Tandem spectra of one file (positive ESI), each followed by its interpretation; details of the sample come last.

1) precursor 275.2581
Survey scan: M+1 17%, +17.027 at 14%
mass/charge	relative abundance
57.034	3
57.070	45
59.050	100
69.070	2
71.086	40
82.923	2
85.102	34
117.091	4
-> C16H35O3+; most likely C16H34O3 as [M+H]+. No structure assigned. Observed at 2.6 min. CE 35.
Chance of each structure for C16H34O3 [M+H]+: 1-(1-decoxypropan-2-yloxy)propan-2-ol, CCCCCCCCCCOCC(C)OCC(C)O, p=0.11; CC(C)CCCC(C)CCOCC(C)OCC(C)O (in silico), p=0.08; none of these, p=0.81
Annotated peaks: 57.070 C4H9+; 59.050 C3H7O+; 71.086 C5H11+; 85.102 C6H13+; 117.091 C6H13O2+

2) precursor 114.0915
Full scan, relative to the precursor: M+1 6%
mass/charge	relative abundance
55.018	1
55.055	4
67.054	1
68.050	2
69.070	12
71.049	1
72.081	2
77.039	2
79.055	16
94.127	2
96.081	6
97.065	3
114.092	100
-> The ion is C6H12NO+. Observed at 2.7 min. CE 35.
Annotated peaks: 55.018 C3H3O+ (C3H9N lost); 55.055 C4H7+ (C2H5NO lost); 67.054 C5H7+ (CH5NO lost); 68.050 C4H6N+ (C2H6O lost); 69.070 C5H9+ (CH3NO lost); 71.049 C4H7O+ (C2H5N lost); 72.081 C4H10N+ (C2H2O lost); 79.055 C6H7+ (H2O + NH3 lost); 96.081 C6H10N+ (H2O lost); 97.065 C6H9O+ (NH3 lost); 114.092 precursor

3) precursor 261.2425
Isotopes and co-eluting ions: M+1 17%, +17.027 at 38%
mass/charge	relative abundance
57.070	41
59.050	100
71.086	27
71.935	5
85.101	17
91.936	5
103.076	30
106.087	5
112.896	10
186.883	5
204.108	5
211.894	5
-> C15H33O3+; most likely C15H32O3 as [M+H]+. No structure assigned. Class: Organooxygen compounds. Observed at 2.7 min. CE 35.
Chance of each structure for C15H32O3 [M+H]+: 1-[2-(2-methoxyethoxy)ethoxy]decane, CCCCCCCCCCOCCOCCOC, p=0.45; none of these, p=0.55
Annotated peaks: 57.070 C4H9+; 59.050 C3H7O+; 71.086 C5H11+; 85.101 C6H13+; 103.076 C5H11O2+

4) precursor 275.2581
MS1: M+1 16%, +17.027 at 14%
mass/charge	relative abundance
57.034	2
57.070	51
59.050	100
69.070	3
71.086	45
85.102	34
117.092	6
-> C16H35O3+; most likely C16H34O3 as [M+H]+. No structure assigned. Observed at 2.7 min. CE 35.
Chance of each structure for C16H34O3 [M+H]+: 1-(1-decoxypropan-2-yloxy)propan-2-ol, CCCCCCCCCCOCC(C)OCC(C)O, p=0.11; CC(C)CCCC(C)CCOCC(C)OCC(C)O (in silico), p=0.08; none of these, p=0.81
Annotated peaks: 57.070 C4H9+; 59.050 C3H7O+; 71.086 C5H11+; 85.102 C6H13+; 117.092 C6H13O2+

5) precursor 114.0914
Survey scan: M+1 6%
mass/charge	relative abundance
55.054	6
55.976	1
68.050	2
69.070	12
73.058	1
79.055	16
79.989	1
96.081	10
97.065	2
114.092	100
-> The ion is C6H12NO+. Observed at 2.8 min. CE 35.
Annotated peaks: 55.054 C4H7+ (C2H5NO lost); 68.050 C4H6N+ (C2H6O lost); 69.070 C5H9+ (CH3NO lost); 79.055 C6H7+ (H2O + NH3 lost); 96.081 C6H10N+ (H2O lost); 97.065 C6H9O+ (NH3 lost); 114.092 precursor

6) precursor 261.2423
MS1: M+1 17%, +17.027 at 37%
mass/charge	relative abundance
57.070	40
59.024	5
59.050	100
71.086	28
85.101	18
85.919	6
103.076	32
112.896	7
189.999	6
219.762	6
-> C15H33O3+; most likely C15H32O3 as [M+H]+. No structure assigned. Class: Organooxygen compounds. Observed at 2.8 min. CE 35.
Chance of each structure for C15H32O3 [M+H]+: 1-[2-(2-methoxyethoxy)ethoxy]decane, CCCCCCCCCCOCCOCCOC, p=0.45; none of these, p=0.55
Annotated peaks: 57.070 C4H9+; 59.050 C3H7O+; 71.086 C5H11+; 85.101 C6H13+; 103.076 C5H11O2+

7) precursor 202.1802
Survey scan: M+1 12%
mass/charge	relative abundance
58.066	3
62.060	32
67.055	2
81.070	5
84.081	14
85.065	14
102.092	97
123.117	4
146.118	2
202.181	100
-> Neutral formula C11H23NO2 ([M+H]+); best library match 4-Hydroxy-1-(2-hydroxyethyl)-2,2,6,6-tetramethylpiperidine, SMILES C(CO)N1C(C)(C)CC(O)CC1(C)C. Observed at 2.8 min. CE 35.
Annotated peaks: 58.066 C3H8N+; 62.060 C2H8NO+; 67.055 C5H7+; 81.070 C6H9+; 84.081 C5H10N+ tetrahydropyridinium (piperidine type); 85.065 C5H9O+; 102.092 C5H12NO+; 123.117 C9H15+ (C2H9NO2 lost); 146.118 C7H16NO2+ (C4H8 lost); 202.181 precursor

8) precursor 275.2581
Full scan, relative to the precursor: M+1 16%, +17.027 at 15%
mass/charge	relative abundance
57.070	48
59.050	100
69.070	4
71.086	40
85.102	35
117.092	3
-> C16H35O3+; most likely C16H34O3 as [M+H]+. No structure assigned. Observed at 2.8 min. CE 35.
Chance of each structure for C16H34O3 [M+H]+: 1-(1-decoxypropan-2-yloxy)propan-2-ol, CCCCCCCCCCOCC(C)OCC(C)O, p=0.11; CC(C)CCCC(C)CCOCC(C)OCC(C)O (in silico), p=0.08; none of these, p=0.81
Annotated peaks: 57.070 C4H9+; 59.050 C3H7O+; 71.086 C5H11+; 85.102 C6H13+

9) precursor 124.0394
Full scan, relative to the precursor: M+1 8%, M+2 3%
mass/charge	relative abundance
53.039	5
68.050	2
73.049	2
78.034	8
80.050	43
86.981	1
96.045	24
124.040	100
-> Level 2: nicotinic acid | C6H5NO2 | [M+H]+ | OC(=O)c1cccnc1 The isomer Isonicotinic acid (O=C(O)c1ccncc1) fits about as well. Class: Organoheterocyclic compounds > Pyridines and derivatives. Observed at 2.8 min. CE 35.
Annotated peaks: 53.039 C4H5+ (C2HNO2 lost); 68.050 C4H6N+ (C2O2 lost); 78.034 C5H4N+ (CH2O2 lost); 80.050 C5H6N+ (CO2 lost); 96.045 C5H6NO+ (CO lost); 124.040 precursor

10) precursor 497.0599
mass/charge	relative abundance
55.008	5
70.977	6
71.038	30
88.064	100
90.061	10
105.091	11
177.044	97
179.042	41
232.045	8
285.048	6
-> Precursor ion composition C20H11F2N8O4S+; no structure assigned. Observed at 2.8 min. CE 35.
Annotated peaks: 70.977 HF2S+

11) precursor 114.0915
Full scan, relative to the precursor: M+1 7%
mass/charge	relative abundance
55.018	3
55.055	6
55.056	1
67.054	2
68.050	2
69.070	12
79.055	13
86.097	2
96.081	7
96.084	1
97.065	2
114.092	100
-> The ion is C6H12NO+. Observed at 2.9 min. CE 35.
Annotated peaks: 55.018 C3H3O+ (C3H9N lost); 55.055 C4H7+ (C2H5NO lost); 67.054 C5H7+ (CH5NO lost); 68.050 C4H6N+ (C2H6O lost); 69.070 C5H9+ (CH3NO lost); 79.055 C6H7+ (H2O + NH3 lost); 86.097 C5H12N+ (CO lost); 96.081 C6H10N+ (H2O lost); 97.065 C6H9O+ (NH3 lost); 114.092 precursor

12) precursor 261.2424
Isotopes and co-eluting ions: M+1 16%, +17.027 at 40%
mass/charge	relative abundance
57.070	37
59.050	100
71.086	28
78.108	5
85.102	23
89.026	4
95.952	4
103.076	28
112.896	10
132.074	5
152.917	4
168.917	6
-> C15H33O3+; most likely C15H32O3 as [M+H]+. No structure assigned. Class: Organooxygen compounds. Observed at 2.9 min. CE 35.
Chance of each structure for C15H32O3 [M+H]+: 1-[2-(2-methoxyethoxy)ethoxy]decane, CCCCCCCCCCOCCOCCOC, p=0.45; none of these, p=0.55
Annotated peaks: 57.070 C4H9+; 59.050 C3H7O+; 71.086 C5H11+; 85.102 C6H13+; 103.076 C5H11O2+

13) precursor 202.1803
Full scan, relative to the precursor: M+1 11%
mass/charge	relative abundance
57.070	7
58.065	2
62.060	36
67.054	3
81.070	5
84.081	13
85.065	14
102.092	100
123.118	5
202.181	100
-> 4-Hydroxy-1-(2-hydroxyethyl)-2,2,6,6-tetramethylpiperidine, C11H23NO2, [M+H]+, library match (level 2). SMILES CC1(C)CC(O)CC(C)(C)N1CCO. Observed at 2.9 min. CE 35.
Annotated peaks: 57.070 C4H9+; 58.065 C3H8N+; 62.060 C2H8NO+; 67.054 C5H7+; 81.070 C6H9+; 84.081 C5H10N+ tetrahydropyridinium (piperidine type); 85.065 C5H9O+; 102.092 C5H12NO+; 123.118 C9H15+ (C2H9NO2 lost); 202.181 precursor

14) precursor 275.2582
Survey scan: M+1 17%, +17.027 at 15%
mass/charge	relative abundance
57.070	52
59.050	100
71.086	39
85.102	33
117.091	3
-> C16H35O3+; most likely C16H34O3 as [M+H]+. No structure assigned. Observed at 2.9 min. CE 35.
Chance of each structure for C16H34O3 [M+H]+: 1-(1-decoxypropan-2-yloxy)propan-2-ol, CCCCCCCCCCOCC(C)OCC(C)O, p=0.11; CC(C)CCCC(C)CCOCC(C)OCC(C)O (in silico), p=0.08; none of these, p=0.81
Annotated peaks: 57.070 C4H9+; 59.050 C3H7O+; 71.086 C5H11+; 85.102 C6H13+

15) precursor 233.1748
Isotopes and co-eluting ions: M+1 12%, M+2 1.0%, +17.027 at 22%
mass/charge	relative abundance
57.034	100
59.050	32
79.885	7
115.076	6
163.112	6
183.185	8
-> The ion is C12H25O4+. Observed at 2.9 min. CE 35.
Chance of each structure: C=CCOCC(C)OCC(C)OCC(C)O as [M+H]+, p=0.05; Tetrapropylene glycol, CC(O)COC(C)COC(C)COC(C)CO as [M+H-H2O]+, p=0.05; none of these, p=0.90
Annotated peaks: 57.034 C3H5O+; 59.050 C3H7O+; 115.076 C6H11O2+; 163.112 C11H15O+ (CH10O3 lost)

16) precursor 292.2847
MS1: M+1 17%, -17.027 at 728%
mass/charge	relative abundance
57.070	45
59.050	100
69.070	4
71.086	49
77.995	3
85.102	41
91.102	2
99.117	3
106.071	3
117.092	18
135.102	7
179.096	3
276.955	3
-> C16H38NO3+; most likely C16H34O3 as [M+NH4]+. No structure assigned. Observed at 2.9 min. CE 35.
Annotated peaks: 57.070 C4H9+; 59.050 C3H7O+; 71.086 C5H11+; 85.102 C6H13+; 117.092 C6H13O2+; 135.102 C6H15O3+

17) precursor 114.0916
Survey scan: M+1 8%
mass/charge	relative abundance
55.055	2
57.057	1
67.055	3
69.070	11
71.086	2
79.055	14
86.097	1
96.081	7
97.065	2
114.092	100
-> The ion is C6H12NO+. Observed at 2.9 min. CE 35.
Annotated peaks: 55.055 C4H7+ (C2H5NO lost); 67.055 C5H7+ (CH5NO lost); 69.070 C5H9+ (CH3NO lost); 71.086 C5H11+ (HNCO lost); 79.055 C6H7+ (H2O + NH3 lost); 86.097 C5H12N+ (CO lost); 96.081 C6H10N+ (H2O lost); 97.065 C6H9O+ (NH3 lost); 114.092 precursor

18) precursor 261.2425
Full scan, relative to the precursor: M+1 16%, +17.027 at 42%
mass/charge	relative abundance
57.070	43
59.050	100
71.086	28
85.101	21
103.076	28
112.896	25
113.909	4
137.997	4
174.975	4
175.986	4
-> C15H33O3+; most likely C15H32O3 as [M+H]+. No structure assigned. Class: Organooxygen compounds. Observed at 2.9 min. CE 35.
Chance of each structure for C15H32O3 [M+H]+: 1-[2-(2-methoxyethoxy)ethoxy]decane, CCCCCCCCCCOCCOCCOC, p=0.45; none of these, p=0.55
Annotated peaks: 57.070 C4H9+; 59.050 C3H7O+; 71.086 C5H11+; 85.101 C6H13+; 103.076 C5H11O2+

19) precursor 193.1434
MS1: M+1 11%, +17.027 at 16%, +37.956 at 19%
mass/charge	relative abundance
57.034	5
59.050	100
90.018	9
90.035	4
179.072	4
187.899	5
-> The ion is C9H21O4+. Observed at 3.0 min. CE 35.
Chance of each structure for C9H20O4 [M+H]+: 2-[2-(2-hydroxypropoxy)propoxy]propan-1-ol, CC(O)COC(C)COC(C)CO, p=0.26; 3-[3-(3-hydroxypropoxy)propoxy]propan-1-ol, OCCCOCCCOCCCO, p=0.11; CC(CO)OCCCOCCCO (in silico), p=0.04; none of these, p=0.59
Annotated peaks: 57.034 C3H5O+; 59.050 C3H7O+

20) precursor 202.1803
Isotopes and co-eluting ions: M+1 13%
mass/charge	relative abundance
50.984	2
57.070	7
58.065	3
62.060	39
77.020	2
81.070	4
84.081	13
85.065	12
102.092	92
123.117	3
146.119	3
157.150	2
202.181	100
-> Putatively 4-Hydroxy-1-(2-hydroxyethyl)-2,2,6,6-tetramethylpiperidine (C11H23NO2, [M+H]+): CC1(C)CC(O)CC(C)(C)N1CCO No standard was run, so an isomer is possible. Observed at 3.0 min. CE 35.
Annotated peaks: 57.070 C4H9+; 58.065 C3H8N+; 62.060 C2H8NO+; 81.070 C6H9+; 84.081 C5H10N+ tetrahydropyridinium (piperidine type); 85.065 C5H9O+; 102.092 C5H12NO+; 123.117 C9H15+ (C2H9NO2 lost); 146.119 C7H16NO2+ (C4H8 lost); 202.181 precursor

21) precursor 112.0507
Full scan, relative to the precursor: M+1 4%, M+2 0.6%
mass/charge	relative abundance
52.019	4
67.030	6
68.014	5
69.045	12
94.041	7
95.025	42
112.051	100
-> Putatively Cytosine (C4H5N3O, [M+H]+): N=c1ccnc(O)[nH]1. Belongs to Organoheterocyclic compounds / Diazines. Observed at 3.0 min. CE 35.
Annotated peaks: 52.019 C3H2N+ (CH4N2O lost); 67.030 C3H3N2+ (CH3NO lost); 68.014 C3H2NO+ (CH4N2 lost); 69.045 C3H5N2+ (HNCO lost); 94.041 C4H4N3+ (H2O lost); 95.025 C4H3N2O+ (NH3 lost); 112.051 precursor

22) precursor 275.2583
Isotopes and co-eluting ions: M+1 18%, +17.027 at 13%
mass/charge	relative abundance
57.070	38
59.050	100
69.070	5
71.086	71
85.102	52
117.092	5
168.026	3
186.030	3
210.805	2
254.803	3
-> C16H35O3+; most likely C16H34O3 as [M+H]+. No structure assigned. Observed at 3.0 min. CE 35.
Chance of each structure for C16H34O3 [M+H]+: 1-(1-decoxypropan-2-yloxy)propan-2-ol, CCCCCCCCCCOCC(C)OCC(C)O, p=0.11; CC(C)CCCC(C)CCOCC(C)OCC(C)O (in silico), p=0.08; none of these, p=0.81
Annotated peaks: 57.070 C4H9+; 59.050 C3H7O+; 69.070 C5H9+; 71.086 C5H11+; 85.102 C6H13+; 117.092 C6H13O2+

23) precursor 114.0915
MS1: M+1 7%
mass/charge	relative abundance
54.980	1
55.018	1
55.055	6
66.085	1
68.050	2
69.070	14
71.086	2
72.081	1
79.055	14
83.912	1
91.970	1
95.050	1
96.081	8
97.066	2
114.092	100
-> The ion is C6H12NO+. Observed at 3.0 min. CE 35.
Annotated peaks: 55.018 C3H3O+ (C3H9N lost); 55.055 C4H7+ (C2H5NO lost); 68.050 C4H6N+ (C2H6O lost); 69.070 C5H9+ (CH3NO lost); 71.086 C5H11+ (HNCO lost); 72.081 C4H10N+ (C2H2O lost); 79.055 C6H7+ (H2O + NH3 lost); 96.081 C6H10N+ (H2O lost); 97.066 C6H9O+ (NH3 lost); 114.092 precursor

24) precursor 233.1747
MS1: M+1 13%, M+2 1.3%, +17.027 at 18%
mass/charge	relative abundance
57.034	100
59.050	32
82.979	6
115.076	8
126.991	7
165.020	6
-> The ion is C12H25O4+. Observed at 3.0 min. CE 35.
Chance of each structure: C=CCOCC(C)OCC(C)OCC(C)O as [M+H]+, p=0.05; Tetrapropylene glycol, CC(O)COC(C)COC(C)COC(C)CO as [M+H-H2O]+, p=0.05; none of these, p=0.90
Annotated peaks: 57.034 C3H5O+; 59.050 C3H7O+; 115.076 C6H11O2+

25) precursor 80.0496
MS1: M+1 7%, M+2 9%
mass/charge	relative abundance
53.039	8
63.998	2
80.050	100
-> The ion is C5H6N+. Possibly formed in the source. Observed at 3.0 min. CE 35.
Annotated peaks: 53.039 C4H5+ (HCN lost); 80.050 precursor

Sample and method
Organism: Vibrio cholerae
MS platform: Thermo Fusion Orbitrap
Method: hilic pos
Material: bacterial cells
Strain: N16961 background
Sample: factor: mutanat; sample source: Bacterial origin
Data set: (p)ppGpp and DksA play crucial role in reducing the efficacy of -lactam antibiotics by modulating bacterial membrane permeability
